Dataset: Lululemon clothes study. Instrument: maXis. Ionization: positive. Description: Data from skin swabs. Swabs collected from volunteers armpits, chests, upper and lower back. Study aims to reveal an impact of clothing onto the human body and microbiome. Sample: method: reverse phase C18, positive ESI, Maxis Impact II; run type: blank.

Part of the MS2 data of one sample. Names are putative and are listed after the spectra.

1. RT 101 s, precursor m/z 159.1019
159.1033(24) precursor
146.1725(6)
143.0974(9)
143.0450(7)
142.0923(10)
141.9562(5)
141.1719(3)
141.0916(100) C8H13O2+
140.9661(10)
139.0574(9)
123.0877(6)
123.0722(7)
114.0992(12)
113.0968(16) C7H13O+
111.0797(7) C7H11O+
99.0850(7)
98.0648(10)
97.0600(8)
95.0908(8)
88.9342(11)
2. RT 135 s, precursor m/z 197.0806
197.0808(100) precursor
195.2035(8)
182.0550(10)
181.1215(15)
181.0847(75)
181.0434(13)
180.0774(9)
179.1067(9)
179.0700(74) C10H11O3+
167.0739(13)
163.0748(21)
161.0921(13)
155.0755(14)
153.0954(16)
152.0419(10)
151.0963(12)
151.0742(17) C9H11O2+
151.0379(93) C8H7O3+
139.0736(11) C8H11O2+
135.0823(9) C9H11O+
125.0616(59) C7H9O2+
121.0649(11) C8H9O+
111.0810(15) C7H11O+
108.0551(10)
97.0766(17)
95.0501(16) C6H7O+
93.0371(12)
91.0531(13) C7H7+
3. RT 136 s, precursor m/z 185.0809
185.0803(100) precursor
173.0598(6)
170.0586(7)
169.0891(14)
167.1062(23)
167.0713(15) C9H11O3+
166.8757(6)
156.0790(4)
155.0696(6) C8H11O3+
154.0612(28)
153.0531(26) C8H9O3+
153.0042(4)
151.1232(6)
151.0770(13)
143.0236(5)
142.0701(6)
139.0372(9) C7H7O3+
126.0609(4)
125.0598(8) C7H9O2+
123.1146(4)
123.0815(18) C8H11O+
123.0648(6)
121.0999(4)
121.0619(5)
110.0355(10)
109.0240(6)
97.0597(6)
95.0804(7)
4. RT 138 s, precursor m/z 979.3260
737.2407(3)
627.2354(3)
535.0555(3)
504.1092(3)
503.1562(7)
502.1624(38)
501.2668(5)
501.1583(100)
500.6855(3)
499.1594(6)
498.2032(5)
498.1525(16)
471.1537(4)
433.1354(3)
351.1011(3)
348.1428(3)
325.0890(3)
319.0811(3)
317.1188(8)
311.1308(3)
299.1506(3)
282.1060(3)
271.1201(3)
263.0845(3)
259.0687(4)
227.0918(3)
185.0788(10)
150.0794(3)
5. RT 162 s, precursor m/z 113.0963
113.0955(76) precursor
97.0752(13)
96.0822(27)
95.1172(23)
95.0855(100) C7H11+
6. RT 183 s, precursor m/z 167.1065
167.1055(100) precursor
151.0816(31)
150.0796(13)
149.0969(42) C10H13O+
139.1125(17) C9H15O+
133.0693(23)
131.0869(17) C10H11+
125.0943(41) C8H13O+
125.0679(27)
124.8920(13)
123.1157(16) C9H15+
123.0958(20)
123.0803(15) C8H11O+
121.0989(33)
115.0585(17)
110.0726(21)
109.0646(15) C7H9O+
108.0862(16)
107.0867(27) C8H11+
107.0493(19) C7H7O+
105.0315(9)
99.0335(12)
97.0636(18) C6H9O+
91.0463(21)
85.0666(45) C5H9O+
81.0707(17) C6H9+
7. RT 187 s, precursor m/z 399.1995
399.1977(25) precursor
397.2143(23)
397.1836(14)
383.1488(17)
381.2657(9)
365.1913(15)
351.1158(10)
337.1555(10)
330.1078(10)
315.0905(11)
281.0837(8)
263.0760(8)
259.0584(29)
258.1051(8)
255.1286(8)
249.0990(8) C10H17O7+
238.7667(8)
219.1054(8)
217.0307(8)
212.1067(18)
211.0946(100)
211.0656(10)
185.0606(9) C12H9O2+
168.0632(11)
144.1069(8)
123.0428(13)
107.0452(8) C5H8NaO+
99.0414(8) C3H8NaO2+
8. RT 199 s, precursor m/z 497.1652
495.2529(11)
444.0750(4)
314.0954(6)
313.0898(29) C14H17O8+
299.1161(4)
296.0827(8)
295.1291(4)
295.0799(13) C14H15O7+
289.1463(7) C17H21O4+
281.0967(5)
280.1593(5)
279.1436(4) C12H23O7+
253.1409(7) C14H21O4+
253.0723(4)
227.0864(4)
223.0746(6) C15H11O2+
210.0522(4)
191.0315(4)
185.0808(45) C9H13O4+
169.0493(31) C8H9O4+
169.0175(5)
167.1071(4)
163.0974(4)
159.0761(4)
153.0539(7) C8H9O3+
152.0418(5)
151.0389(100) C8H7O3+
125.0636(6)
9. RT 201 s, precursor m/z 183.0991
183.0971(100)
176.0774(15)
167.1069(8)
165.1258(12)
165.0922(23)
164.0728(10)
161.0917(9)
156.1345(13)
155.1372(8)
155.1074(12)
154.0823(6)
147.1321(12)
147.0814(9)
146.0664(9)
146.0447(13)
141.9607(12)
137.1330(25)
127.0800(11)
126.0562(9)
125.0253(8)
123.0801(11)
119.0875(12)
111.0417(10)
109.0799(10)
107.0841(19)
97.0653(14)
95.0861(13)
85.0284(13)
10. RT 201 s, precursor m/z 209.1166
209.1179(61) precursor
193.1574(17)
191.1063(100) C12H15O2+
177.0502(27)
175.1462(21)
173.0961(23) C12H13O+
169.1262(16)
165.0845(14)
163.1100(36) C11H15O+
153.0877(15)
151.0372(16) C8H7O3+
150.0646(16)
149.0953(14) C10H13O+
149.0607(68) C9H9O2+
147.0766(13)
145.1004(17) C11H13+
136.0652(15)
135.1329(15)
133.0999(13) C10H13+
121.1019(16) C9H13+
121.0668(15)
119.0897(18)
109.0664(14) C7H9O+
107.0858(20) C8H11+
105.0718(24) C8H9+
105.0339(21) C7H5O+
99.0452(16) C5H7O2+
81.0311(13)
11. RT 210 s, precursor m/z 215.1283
215.1268(17) precursor
205.0887(8)
198.1208(20)
197.1165(73) C11H17O3+
197.0853(8)
196.0891(5)
187.0963(17) C9H15O4+
187.0761(9)
187.0380(6)
181.1209(5)
170.0834(6)
169.1238(7) C10H17O2+
169.0880(14) C9H13O3+
157.0881(7)
155.1101(7)
153.0805(7)
152.0756(6)
151.0756(100) C9H11O2+
141.0904(10) C8H13O2+
138.1055(8)
133.0645(5) C9H9O+
123.1266(8)
123.0816(45) C8H11O+
108.0881(8)
105.0693(20) C8H9+
99.0116(10)
97.0635(6) C6H9O+
95.0870(22) C7H11+
12. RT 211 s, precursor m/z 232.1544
216.1320(13)
215.1267(100) C11H19O4+
212.0717(13)
203.0603(7)
199.0281(6)
198.1158(7)
197.1506(10)
197.1171(47) C11H17O3+
194.1058(7)
188.1098(7)
187.0990(7)
168.0869(9)
159.1022(9) C8H15O3+
153.1273(6) C10H17O+
151.1496(6)
151.1304(9)
151.0749(24) C9H11O2+
150.9860(9)
149.0638(7)
134.0657(7)
133.0071(8)
125.1056(8)
124.0883(9)
123.0811(38) C8H11O+
109.0655(10) C7H9O+
109.0281(7) C6H5O2+
106.0769(6)
105.0713(9) C8H9+
13. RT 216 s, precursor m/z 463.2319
463.2357(15) precursor
410.2089(27)
409.1994(27) C25H29O5+
391.1865(40) C25H27O4+
373.1841(22)
350.1823(18)
349.1781(100) C23H25O3+
331.1678(30) C23H23O2+
324.1886(15)
319.1656(30)
308.1730(19)
307.1692(94)
284.1768(23)
283.1692(60) C19H23O2+
275.1455(15)
269.1003(15) C13H17O6+
233.0807(23) C13H13O4+
189.1252(21) C13H17O+
188.1154(17)
187.1094(43)
173.0604(24) C11H9O2+
173.0342(15)
171.0770(20)
155.0829(14)
151.1108(15) C10H15O+
147.0802(18) C10H11O+
131.0499(50) C9H7O+
107.0488(68) C7H7O+
14. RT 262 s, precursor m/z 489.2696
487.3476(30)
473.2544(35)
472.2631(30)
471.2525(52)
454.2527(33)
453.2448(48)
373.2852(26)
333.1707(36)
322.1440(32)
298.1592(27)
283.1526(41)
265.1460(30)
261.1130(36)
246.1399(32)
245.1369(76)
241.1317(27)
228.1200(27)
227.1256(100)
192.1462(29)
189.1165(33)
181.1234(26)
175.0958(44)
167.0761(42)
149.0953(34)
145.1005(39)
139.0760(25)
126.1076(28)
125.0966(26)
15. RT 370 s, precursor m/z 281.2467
263.2354(100) C18H31O+
263.2062(38)
245.2251(39) C18H29+
237.2214(29) C16H29O+
221.2236(22)
211.1593(24)
207.1761(21) C14H23O+
203.1839(21)
199.1688(36) C12H23O2+
198.1583(26)
183.1387(29) C11H19O2+
180.1475(44)
179.1832(38)
175.1508(26)
167.1073(22) C10H15O2+
153.0889(25)
147.1179(25) C11H15+
139.1467(21) C10H19+
139.1145(46)
137.1314(22) C10H17+
127.0790(30)
123.1068(24)
111.1047(27)
100.1245(29)
97.1017(31) C7H13+
97.0655(24) C6H9O+
95.0870(34) C7H11+
85.1020(21) C6H13+
16. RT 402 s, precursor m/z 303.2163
303.2184(7) precursor
285.0708(5)
283.0804(3)
278.0801(5)
267.1867(5)
248.1534(4)
247.1280(5)
229.1446(4) C12H21O4+
219.1612(4) C11H23O4+
204.0207(7)
201.1482(18) C11H21O3+
191.0934(5) C8H15O5+
179.0019(3)
173.0938(5)
163.1026(3)
159.1391(10) C9H19O2+
146.0889(9)
145.0861(100) C7H13O3+
145.0568(5)
135.0286(5) C4H7O5+
118.0209(5)
93.0697(3)
91.0253(4)
90.0276(7)
89.0235(63) C3H5O3+
88.8704(5)
85.0983(5)

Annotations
1 (159.1019): The ion is C8H15O3+. Confidence 0.91.
2 (197.0806): The ion is C10H13O4+. Confidence 0.98.
3 (185.0809): The ion is C9H13O4+.
Ranked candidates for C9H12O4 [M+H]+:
  13% 3,4,5-Trimethoxyphenol, COc1cc(O)cc(OC)c1OC
  7% 2-(5-methoxyoxolan-2-yl)-2H-furan-5-one, COC1CCC(C2C=CC(=O)O2)O1
  6% COc1cc(CO)cc(OC)c1O
  3% 3,6-Dimethoxy-4-methylbenzene-1,2-diol, COc1cc(C)c(OC)c(O)c1O
  71% other
4 (979.3260): The ion is C40H60NaO26+. Confidence 0.97.
5 (113.0963): C7H13O+; most likely C7H12O as [M+H]+. No structure assigned.
Ranked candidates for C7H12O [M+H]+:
  30% 2-methylcyclohexanone, CC1CCCCC1=O
  4% 5-Methyl-5-hexen-2-one, C=C(C)CCC(C)=O
  3% 1-methyl-2-methylidenecyclopentan-1-ol, C=C1CCCC1(C)O
  63% other
6 (167.1065): The ion is C10H15O2+. Confidence 0.99.
Ranked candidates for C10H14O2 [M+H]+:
  17% C=C(C)C1CC(=O)C2(C)OC2C1
  8% 5-[(1E,3E)-hexa-1,3-dienyl]oxolan-2-one, CCC=CC=CC1CCC(=O)O1
  7% 3-Hydroxy-5-isopropenyl-2-methyl-2-cyclohexen-1-one, C=C(C)C1CC(=O)C(C)=C(O)C1
  68% other
7 (399.1995): The ion is C18H32NaO8+. This ion alone may not settle the call.
8 (497.1652): C23H29O12+; most likely C23H28O12 as [M+H]+. No structure assigned. Class: Tannins. Confidence 0.95.
Ranked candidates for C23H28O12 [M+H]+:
  44% COc1cc(C(=O)OCC2OC(Oc3cc(OC)c(OC)c(OC)c3)C(O)C(O)C2O)ccc1O
  56% other
9 (183.0991): Not annotated.
10 (209.1166): The ion is C12H17O3+.
11 (215.1283): The ion is C11H19O4+. Confidence 0.94.
12 (232.1544): The ion is C11H22NO4+.
13 (463.2319): C25H35O8+; most likely C25H34O8 as [M+H]+. No structure assigned.
Ranked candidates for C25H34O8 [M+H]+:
  10% OCC1OC(OC(CCCCc2ccc(O)cc2)CCc2ccc(O)cc2)C(O)C(O)C1O
  90% other
14 (489.2696): Unknown.
15 (281.2467): The ion is C18H33O2+.
16 (303.2163): C16H31O5+; most likely C16H30O5 as [M+H]+. No structure assigned. Class: Fatty Acyls. Confidence 0.94.
Ranked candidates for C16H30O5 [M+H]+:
  50% dibutyl 2-butoxybutanedioate, CCCCOC(=O)CC(OCCCC)C(=O)OCCCC
  15% bis(2-methylpropyl) 2-(2-methylpropoxy)butanedioate, CC(C)COC(=O)CC(OCC(C)C)C(=O)OCC(C)C
  35% other
